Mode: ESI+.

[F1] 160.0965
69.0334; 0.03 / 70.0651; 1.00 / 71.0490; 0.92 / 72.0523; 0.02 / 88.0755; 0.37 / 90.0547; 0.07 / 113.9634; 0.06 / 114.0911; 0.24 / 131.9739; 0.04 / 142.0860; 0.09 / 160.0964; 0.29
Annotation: The ion is C7H14NO3+. (p = 1.00). tR 21 s.
Peak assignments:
- 160.0964 C7H14NO3+ precursor
- 142.0860 C7H12NO2+ (loss of H2O)
- 114.0911 C6H12NO+ (loss of CH2O2)
- 90.0547 C3H8NO2+ (loss of C4H6O)
- 88.0755 C4H10NO+ (loss of C3H4O2)
- 71.0490 C4H7O+ (loss of C3H7NO2)
- 70.0651 C4H8N+ (loss of C3H6O3)

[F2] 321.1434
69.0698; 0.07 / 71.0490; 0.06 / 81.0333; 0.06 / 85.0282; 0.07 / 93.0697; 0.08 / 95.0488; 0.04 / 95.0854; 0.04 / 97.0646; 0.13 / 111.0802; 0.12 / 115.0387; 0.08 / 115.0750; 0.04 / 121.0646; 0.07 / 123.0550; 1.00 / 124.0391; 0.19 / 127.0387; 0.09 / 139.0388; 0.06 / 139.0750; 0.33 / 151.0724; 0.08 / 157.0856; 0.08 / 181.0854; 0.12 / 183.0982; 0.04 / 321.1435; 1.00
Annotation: Best formula C16H20N2O5 as [M+H]+; not identified further. tR 29 s.
Peak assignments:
- 321.1435 C16H21N2O5+ precursor
- 181.0854 C10H13O3+
- 157.0856 C8H13O3+
- 139.0750 C8H11O2+
- 139.0388 C7H7O3+
- 127.0387 C6H7O3+
- 124.0391 C6H6NO2+
- 123.0550 C6H7N2O+
- 121.0646 C8H9O+
- 115.0750 C6H11O2+
- 115.0387 C5H7O3+
- 111.0802 C7H11O+
- 97.0646 C6H9O+
- 95.0854 C7H11+
- 95.0488 C6H7O+
- 93.0697 C7H9+
- 85.0282 C4H5O2+
- 81.0333 C5H5O+
- 71.0490 C4H7O+
- 69.0698 C5H9+

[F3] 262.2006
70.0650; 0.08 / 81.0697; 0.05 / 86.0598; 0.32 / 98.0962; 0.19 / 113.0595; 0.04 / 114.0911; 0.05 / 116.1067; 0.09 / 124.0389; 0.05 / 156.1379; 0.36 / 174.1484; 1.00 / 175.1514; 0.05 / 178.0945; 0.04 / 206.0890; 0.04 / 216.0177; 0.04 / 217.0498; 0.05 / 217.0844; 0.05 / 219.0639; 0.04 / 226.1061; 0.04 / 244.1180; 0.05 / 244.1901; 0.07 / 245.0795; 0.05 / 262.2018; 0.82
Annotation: The ion is C13H28NO4+. (p = 0.93). tR 30 s.
Peak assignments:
- 262.2018 C13H28NO4+ precursor
- 244.1901 C13H26NO3+ (loss of H2O)
- 174.1484 C9H20NO2+ (loss of C4H8O2)
- 156.1379 C9H18NO+
- 116.1067 C6H14NO+
- 114.0911 C6H12NO+
- 98.0962 C6H12N+
- 86.0598 C4H8NO+
- 81.0697 C6H9+
- 70.0650 C4H8N+

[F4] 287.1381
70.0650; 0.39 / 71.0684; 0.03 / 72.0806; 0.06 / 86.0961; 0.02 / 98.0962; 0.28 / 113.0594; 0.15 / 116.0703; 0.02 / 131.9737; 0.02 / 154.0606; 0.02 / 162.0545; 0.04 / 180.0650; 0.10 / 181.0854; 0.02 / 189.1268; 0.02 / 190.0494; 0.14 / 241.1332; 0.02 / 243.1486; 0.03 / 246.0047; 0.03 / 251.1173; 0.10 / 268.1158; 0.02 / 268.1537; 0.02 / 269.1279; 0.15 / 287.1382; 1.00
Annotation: C16H19N2O3+; most likely C16H18N2O3 as [M+H]+. No structure assigned. (p = 0.82). tR 30 s.
Peak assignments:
- 287.1382 C16H19N2O3+ precursor
- 269.1279 C16H17N2O2+ (loss of H2O)
- 251.1173 C16H15N2O+ (loss of 2 H2O)
- 243.1486 C15H19N2O+ (loss of CO2)
- 241.1332 C15H17N2O+ (loss of CH2O2)
- 190.0494 C10H8NO3+ (loss of C6H11N)
- 189.1268 C13H17O+ (loss of C3H2N2O2)
- 181.0854 C10H13O3+
- 180.0650 C9H10NO3+
- 162.0545 C9H8NO2+
- 116.0703 C5H10NO2+
- 113.0594 C6H9O2+
- 98.0962 C6H12N+
- 86.0961 C5H12N+
- 72.0806 C4H10N+
- 70.0650 C4H8N+

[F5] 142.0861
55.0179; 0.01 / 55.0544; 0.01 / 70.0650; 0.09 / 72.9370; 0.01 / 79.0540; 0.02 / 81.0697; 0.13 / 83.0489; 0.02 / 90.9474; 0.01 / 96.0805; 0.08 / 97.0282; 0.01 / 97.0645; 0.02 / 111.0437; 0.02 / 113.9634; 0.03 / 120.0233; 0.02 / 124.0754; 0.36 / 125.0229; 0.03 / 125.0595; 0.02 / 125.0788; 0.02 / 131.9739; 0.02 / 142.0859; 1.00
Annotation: The ion is C7H12NO2+. (p = 0.97). tR 31 s.
Peak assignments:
- 142.0859 C7H12NO2+ precursor
- 125.0595 C7H9O2+ (loss of NH3)
- 124.0754 C7H10NO+ (loss of H2O)
- 111.0437 C6H7O2+ (loss of CH5N)
- 97.0645 C6H9O+ (loss of CH3NO)
- 96.0805 C6H10N+ (loss of CH2O2)
- 83.0489 C5H7O+ (loss of C2H5NO)
- 81.0697 C6H9+ (loss of CH3NO2)
- 79.0540 C6H7+ (loss of CH5NO2)
- 70.0650 C4H8N+ (loss of C3H4O2)

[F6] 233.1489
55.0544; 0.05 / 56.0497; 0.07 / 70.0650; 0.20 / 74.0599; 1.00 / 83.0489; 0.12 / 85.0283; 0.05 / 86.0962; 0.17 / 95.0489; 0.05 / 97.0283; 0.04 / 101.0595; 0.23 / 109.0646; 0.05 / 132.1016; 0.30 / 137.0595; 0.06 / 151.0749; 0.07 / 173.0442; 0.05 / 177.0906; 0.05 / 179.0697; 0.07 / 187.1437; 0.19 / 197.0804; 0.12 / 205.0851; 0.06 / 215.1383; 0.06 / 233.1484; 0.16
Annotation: C10H21N2O4+; most likely C10H20N2O4 as [M+H]+. No structure assigned. Likely class: Carboxylic acids and derivatives. (p = 0.99). tR 33 s.
Peak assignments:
- 233.1484 C10H21N2O4+ precursor
- 215.1383 C10H19N2O3+ (loss of H2O)
- 187.1437 C9H19N2O2+ (loss of CH2O2)
- 151.0749 C9H11O2+ (loss of CH10N2O2)
- 137.0595 C8H9O2+ (loss of C2H12N2O2)
- 132.1016 C6H14NO2+
- 109.0646 C7H9O+
- 101.0595 C5H9O2+
- 95.0489 C6H7O+
- 86.0962 C5H12N+
- 85.0283 C4H5O2+
- 83.0489 C5H7O+
- 74.0599 C3H8NO+
- 70.0650 C4H8N+
- 56.0497 C3H6N+
- 55.0544 C4H7+
Structure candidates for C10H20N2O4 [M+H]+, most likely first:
- 14% Thr-Ile, CCC(C)C(NC(=O)C(N)C(C)O)C(=O)O
- 11% Threonylleucine, CC(C)CC(NC(=O)C(N)C(C)O)C(=O)O
- 75% other

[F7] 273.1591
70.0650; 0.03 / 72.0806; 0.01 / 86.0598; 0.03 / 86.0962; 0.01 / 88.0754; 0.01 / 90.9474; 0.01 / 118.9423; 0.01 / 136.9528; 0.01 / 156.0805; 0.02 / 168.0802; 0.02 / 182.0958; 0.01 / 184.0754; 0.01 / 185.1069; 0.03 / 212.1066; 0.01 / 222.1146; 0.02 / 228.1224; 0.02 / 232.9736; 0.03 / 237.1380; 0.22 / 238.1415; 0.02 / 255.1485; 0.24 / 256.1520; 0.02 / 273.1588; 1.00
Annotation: C16H21N2O2+; most likely C16H20N2O2 as [M+H]+. No structure assigned. Likely class: Ergoline and derivatives. (p = 0.99). tR 34 s.
Peak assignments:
- 273.1588 C16H21N2O2+ precursor
- 255.1485 C16H19N2O+ (loss of H2O)
- 237.1380 C16H17N2+ (loss of 2 H2O)
- 212.1066 C14H14NO+ (loss of C2H7NO)
- 185.1069 C12H13N2+ (loss of C4H8O2)
- 184.0754 C12H10NO+ (loss of C4H11NO)
- 182.0958 C13H12N+ (loss of C3H9NO2)
- 168.0802 C12H10N+
- 156.0805 C11H10N+
- 88.0754 C4H10NO+
- 86.0962 C5H12N+
- 86.0598 C4H8NO+
- 72.0806 C4H10N+
- 70.0650 C4H8N+

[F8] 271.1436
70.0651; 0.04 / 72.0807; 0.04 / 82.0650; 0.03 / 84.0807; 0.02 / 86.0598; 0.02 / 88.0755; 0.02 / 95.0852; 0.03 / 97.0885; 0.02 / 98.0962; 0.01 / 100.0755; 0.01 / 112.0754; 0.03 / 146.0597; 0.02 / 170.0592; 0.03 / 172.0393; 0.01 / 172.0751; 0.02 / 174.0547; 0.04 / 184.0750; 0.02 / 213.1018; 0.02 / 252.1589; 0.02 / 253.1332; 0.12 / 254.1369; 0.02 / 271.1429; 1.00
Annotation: C16H19N2O2+; most likely C16H18N2O2 as [M+H]+. No structure assigned. (p = 0.84). tR 42 s.
Peak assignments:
- 271.1429 C16H19N2O2+ precursor
- 253.1332 C16H17N2O+ (loss of H2O)
- 213.1018 C13H13N2O+ (loss of C3H6O)
- 184.0750 C12H10NO+ (loss of C4H9NO)
- 174.0547 C10H8NO2+ (loss of C6H11N)
- 172.0751 C11H10NO+ (loss of C5H9NO)
- 172.0393 C10H6NO2+ (loss of C6H13N)
- 170.0592 C11H8NO+
- 146.0597 C9H8NO+
- 112.0754 C6H10NO+
- 100.0755 C5H10NO+
- 98.0962 C6H12N+
- 95.0852 C7H11+
- 88.0755 C4H10NO+
- 86.0598 C4H8NO+
- 84.0807 C5H10N+
- 82.0650 C5H8N+
- 72.0807 C4H10N+
- 70.0651 C4H8N+

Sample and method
Study organism: Alternaria
Mass spectrometer: Q Exactive
Preparation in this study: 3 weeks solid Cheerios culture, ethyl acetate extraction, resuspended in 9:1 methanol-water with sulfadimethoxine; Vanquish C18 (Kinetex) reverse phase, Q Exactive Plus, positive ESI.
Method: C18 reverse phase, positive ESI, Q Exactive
Material: fungal culture extract
Extract: ethyl acetate
Time: 3 weeks
Study: Chemical and Genetic Fungal Diversity
MassIVE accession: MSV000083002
